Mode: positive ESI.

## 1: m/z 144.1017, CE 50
144.1015 19 C7H14NO2+ (precursor)
98.0964 100 C6H12N+
98.0604 22 C5H8NO+
70.0652 26 C4H8N+
Assignment: Composition C7H14NO2+; not identified further. Observed at 17.0 min.

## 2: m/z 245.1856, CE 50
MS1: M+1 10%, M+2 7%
154.0731 4
120.0808 8 C8H10N+
86.0963 100 C5H12N+
70.0650 22 C4H8N+
60.0585 4
Assignment: C12H25N2O3+; most likely C12H24N2O3 as [M+H]+. No structure assigned. Likely class: Carboxylic acids and derivatives. Observed at 17.0 min.

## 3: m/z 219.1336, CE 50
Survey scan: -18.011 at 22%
202.7955 26
86.0963 74 C5H12N+
74.0600 100 C3H8NO+
72.0808 35 C4H10N+
60.0445 95 C2H6NO+
Assignment: C9H19N2O4+; most likely C9H18N2O4 as [M+H]+. No structure assigned. Observed at 17.0 min.
Ranked candidates for C9H18N2O4 [M+H]+: 0.05 Leu-Ser, CC(C)CC(N)C(=O)NC(CO)C(=O)O; 0.05 Serylleucine, CC(C)CC(NC(=O)C(N)CO)C(=O)O; 0.90 other

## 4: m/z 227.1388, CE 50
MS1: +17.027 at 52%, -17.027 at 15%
181.1339 58 C10H17N2O+
153.1382 92 C9H17N2+
115.0163 37
113.0704 34 C5H9N2O+
86.0965 50 C5H12N+
72.0807 37 C4H10N+
70.0651 100 C4H8N+
68.0495 56 C4H6N+
58.0653 58 C3H8N+
Assignment: C11H19N2O3+; most likely C11H18N2O3 as [M+H]+. No structure assigned. Observed at 17.0 min.
Ranked candidates for C11H18N2O3 [M+H]+: 0.12 cyclo(L-Leu-L-4-Hyp), CC(C)CC1NC(=O)C2CC(O)CN2C1=O; 0.10 CC(C)CC1NC(=O)C2C(O)CCN2C1=O; 0.07 CCC(C)C1NC(=O)C2C(O)CCN2C1=O; 0.04 CCC(C)C1NC(=O)C2CCC(O)N2C1=O; 0.04 Staphyloamide A, CCC(C)C1NC(=O)C2(O)CCCN2C1=O; 0.63 other

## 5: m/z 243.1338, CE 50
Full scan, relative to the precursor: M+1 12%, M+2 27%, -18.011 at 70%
126.1627 15
98.0964 100 C6H12N+
98.0602 33 C5H8NO+
86.0964 26 C5H12N+
84.0807 62 C5H10N+
70.0651 20 C4H8N+
51.0211 15
Assignment: Composition C11H19N2O4+; not identified further. Observed at 17.0 min.

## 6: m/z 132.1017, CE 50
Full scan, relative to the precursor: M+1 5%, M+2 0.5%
86.0963 100 C5H12N+
86.0600 4
69.0698 5 C5H9+
68.0495 3
58.0288 3
57.0334 11
44.0493 10 C2H6N+
Assignment: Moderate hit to Leucine, CC(C)CC(N)C(=O)O; C6H13NO2 as [M+H]+. The formula is firmer than the structure. The isomer Norleucine (CCCCC(N)C(=O)O) fits about as well. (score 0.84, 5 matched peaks). Observed at 17.0 min.

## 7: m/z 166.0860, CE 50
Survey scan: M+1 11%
120.0806 100 C8H10N+
107.0494 3 C7H7O+
103.0540 16 C8H7+
93.0698 3 C7H9+
Assignment: [M+H]+, C9H11NO2, NC(Cc1ccccc1)C(=O)O, Phenylalanine [level 2]. Observed at 17.0 min.

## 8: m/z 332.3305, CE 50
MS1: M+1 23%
332.3307 35 C23H42N+ (precursor)
252.0043 3
240.2675 21 C16H34N+
91.0541 100 C7H7+
58.0650 43 C3H8N+
Assignment: [M]+ of C23H42N: Benzyl-dimethyl-tetradecylammonium, CCCCCCCCCCCCCC[N+](C)(C)Cc1ccccc1, or an isomer much like it. Observed at 17.0 min.
Ranked candidates for C23H42N [M]+: 0.95 Benzyl-dimethyl-tetradecylammonium, CCCCCCCCCCCCCC[N+](C)(C)Cc1ccccc1; 0.05 other

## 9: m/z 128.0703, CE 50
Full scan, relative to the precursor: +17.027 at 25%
128.0703 35 C6H10NO2+ (precursor)
100.0755 22 C5H10NO+
82.0650 100 C5H8N+
55.0543 33 C4H7+
Assignment: Composition C6H10NO2+; not identified further. Observed at 17.0 min.
Ranked candidates: 0.31 O=C(O)C1=NCCCC1 as [M+H]+; 0.07 Isoguvacine, O=C(O)C1=CCNCC1 as [M+H]+; 0.04 O=C(O)C1CCC(O)CN1 as [M+H-H2O]+; 0.04 4-Methylene-proline, C=C1CNC(C(=O)O)C1 as [M+H]+; 0.54 other

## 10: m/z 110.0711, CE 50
110.0710 100 C5H8N3+ (precursor)
93.0446 37 C5H5N2+
83.0603 52 C4H7N2+
56.0495 16 C3H6N+
Assignment: Composition C5H8N3+; not identified further. Possibly formed in the source. Observed at 17.0 min.

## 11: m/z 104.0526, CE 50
87.0997 5
63.0882 3
61.0106 63 C2H5S+
58.0651 10 C3H8N+
57.0336 5
56.0494 100 C3H6N+
Assignment: Composition C4H10NS+; not identified further. Possibly formed in the source. Observed at 17.0 min.

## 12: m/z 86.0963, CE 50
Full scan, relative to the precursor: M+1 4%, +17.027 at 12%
86.0963 100 C5H12N+ (precursor)
69.0698 8 C5H9+
69.0333 1
58.0649 1
57.0571 1
44.0494 15 C2H6N+
43.0542 4 C3H7+
42.0337 1 C2H4N+
41.0385 5 C3H5+
Assignment: Composition C5H12N+; not identified further. Possibly formed in the source. Observed at 17.0 min.

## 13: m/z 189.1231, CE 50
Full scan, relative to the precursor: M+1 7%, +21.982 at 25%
167.9715 21
127.8682 24
86.0961 100 C5H12N+
72.0808 43 C4H10N+
59.9936 21
52.9271 21
44.0494 31 C2H6N+
Assignment: Composition C8H17N2O3+; not identified further. Likely class: Carboxylic acids and derivatives. Possibly formed in the source. Observed at 17.0 min.

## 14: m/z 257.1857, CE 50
223.1442 14 C12H19N2O2+
139.0869 14 C7H11N2O+
108.0148 9
98.0963 100 C6H12N+
98.0602 31 C5H8NO+
95.9409 8
84.0809 14 C5H10N+
70.0649 16 C4H8N+
59.9449 9
Assignment: Composition C13H25N2O3+; not identified further. Observed at 17.0 min.

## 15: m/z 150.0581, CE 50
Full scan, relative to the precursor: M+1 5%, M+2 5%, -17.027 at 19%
133.0314 23 C5H9O2S+
122.9203 5
104.0527 41 C4H10NS+
102.0549 11 C4H8NO2+
87.0262 13 C4H7S+
74.0238 8 C2H4NO2+
63.0181 5
61.0105 78 C2H5S+
56.0494 100 C3H6N+
Assignment: Methionine, C5H11NO2S, [M+H]+, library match (level 2). SMILES CSCCC(N)C(=O)O. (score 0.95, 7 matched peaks). Observed at 17.0 min.

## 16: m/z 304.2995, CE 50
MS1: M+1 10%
304.2998 31 C21H38N+ (precursor)
212.2375 20 C14H30N+
107.9031 3
91.0541 100 C7H7+
58.0650 40 C3H8N+
Assignment: [M]+ of C21H38N: Benzododecinium, CCCCCCCCCCCC[N+](C)(C)Cc1ccccc1, or an isomer much like it. Observed at 17.0 min.
Ranked candidates for C21H38N [M]+: 0.97 Benzododecinium, CCCCCCCCCCCC[N+](C)(C)Cc1ccccc1; 0.03 other

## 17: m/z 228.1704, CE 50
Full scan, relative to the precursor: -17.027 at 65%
211.1443 100 C11H19N2O2+
137.1808 29
127.0869 38 C6H11N2O+
112.0755 24 C6H10NO+
84.0807 59 C5H10N+
82.0649 24 C5H8N+
72.0806 40 C4H10N+
70.0647 29 C4H8N+
67.9446 24
Assignment: Composition C11H22N3O2+; not identified further. Observed at 17.0 min.

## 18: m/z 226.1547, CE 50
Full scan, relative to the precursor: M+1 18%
209.1279 100 C11H17N2O2+
125.0710 54 C6H9N2O+
107.0934 18
84.0814 33 C5H10N+
70.0652 53 C4H8N+
53.9389 16
Assignment: C11H20N3O2+; most likely C11H19N3O2 as [M+H]+. No structure assigned. Observed at 17.0 min.
Ranked candidates for C11H19N3O2 [M+H]+: 0.30 NCCCCC1NC(=O)C2CCCN2C1=O; 0.70 other

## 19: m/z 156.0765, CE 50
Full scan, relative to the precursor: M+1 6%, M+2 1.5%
156.0766 7 C6H10N3O2+ (precursor)
110.0711 100 C5H8N3+ histidine immonium
95.0602 9 C5H7N2+
93.0445 10 C5H5N2+
83.0602 14 C4H7N2+ (*Cc1cnc[nH]1)
82.0524 4
Assignment: [M+H]+ of histidine (C6H9N3O2); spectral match. NC(Cc1cnc[nH]1)C(=O)O. Observed at 17.0 min.

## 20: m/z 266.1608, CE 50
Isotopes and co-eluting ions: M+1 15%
266.1615 5 C12H20N5O2+ (precursor)
249.1341 18 C12H17N4O2+
248.1506 3
231.1237 23 C12H15N4O+
221.1397 3
176.1180 7 C10H14N3+
129.1022 11 C6H13N2O+
110.0711 100 C5H8N3+
95.0602 5 C5H7N2+
93.0447 4
84.0806 46 C5H10N+
83.0602 9 C4H7N2+
82.0525 6
81.0447 4 C4H5N2+
Assignment: Composition C12H20N5O2+; not identified further. Observed at 17.0 min.

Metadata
Species: Escherichia coli
MS platform: Thermo Orbitrap Exploris 240
Strain: clinical isolate
Material: culture supernatant
Treatment: untreated growth control
Time: 4 h
Study: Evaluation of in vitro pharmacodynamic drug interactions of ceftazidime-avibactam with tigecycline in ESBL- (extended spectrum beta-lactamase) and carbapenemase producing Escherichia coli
